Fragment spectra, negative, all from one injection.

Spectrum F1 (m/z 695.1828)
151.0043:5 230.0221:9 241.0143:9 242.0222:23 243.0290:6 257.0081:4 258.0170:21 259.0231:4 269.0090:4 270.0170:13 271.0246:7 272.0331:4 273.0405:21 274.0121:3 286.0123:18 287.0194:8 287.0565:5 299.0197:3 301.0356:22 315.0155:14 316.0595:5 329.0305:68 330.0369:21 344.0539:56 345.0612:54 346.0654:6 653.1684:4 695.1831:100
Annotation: Likely formula C31H36O18 ([M-H]-, ion C31H35O18-). Energy setting: 27.5.
Annotated peaks: 695.1831 C31H35O18- (precursor); 345.0612 C17H13O8-; 344.0539 C17H12O8-•; 329.0305 C16H9O8-; 301.0356 C15H9O7-; 287.0565 C15H11O6-; 273.0405 C14H9O6-

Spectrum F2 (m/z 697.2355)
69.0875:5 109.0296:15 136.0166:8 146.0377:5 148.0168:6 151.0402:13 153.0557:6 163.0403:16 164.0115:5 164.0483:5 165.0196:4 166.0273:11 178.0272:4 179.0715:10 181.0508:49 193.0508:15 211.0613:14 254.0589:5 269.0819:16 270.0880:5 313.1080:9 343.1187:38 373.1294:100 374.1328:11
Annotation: Likely formula C32H42O17 ([M-H]-, ion C32H41O17-). Energy setting: 27.5.
Annotated peaks: 373.1294 C20H21O7-; 343.1187 C19H19O6-; 313.1080 C18H17O5-; 269.0819 C16H13O4-; 211.0613 C10H11O5-; 193.0508 C10H9O4-; 181.0508 C9H9O4-; 179.0715 C10H11O3-; 166.0273 C8H6O4-•; 165.0196 C8H5O4-; 163.0403 C9H7O3-; 153.0557 C8H9O3-; 151.0402 C8H7O3-; 109.0296 C6H5O2-
Structure candidates for C32H42O17 [M-H]-, most likely first: 19% COc1cc(C2OCC3(O)C(c4ccc(OC5OC(CO)C(O)C(O)C5O)c(OC)c4)OCC23)ccc1OC1OC(CO)C(O)C(O)C1O; 81% other

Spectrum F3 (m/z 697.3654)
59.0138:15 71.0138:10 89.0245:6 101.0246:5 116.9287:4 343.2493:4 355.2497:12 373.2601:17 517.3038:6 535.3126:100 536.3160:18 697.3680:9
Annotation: Best ion formula, uncertain: C32H57O16-. Energy setting: 27.5.
Annotated peaks: 697.3680 C32H57O16- (precursor); 535.3126 C26H47O11-; 517.3038 C26H45O10-; 373.2601 C20H37O6-; 355.2497 C20H35O5-; 343.2493 C19H35O5-; 101.0246 C4H5O3-; 89.0245 C3H5O3-; 71.0138 C3H3O2-; 59.0138 C2H3O2-

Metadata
Study organism: Schisandra chinensis
Mass spectrometer: Q Exactive
Project: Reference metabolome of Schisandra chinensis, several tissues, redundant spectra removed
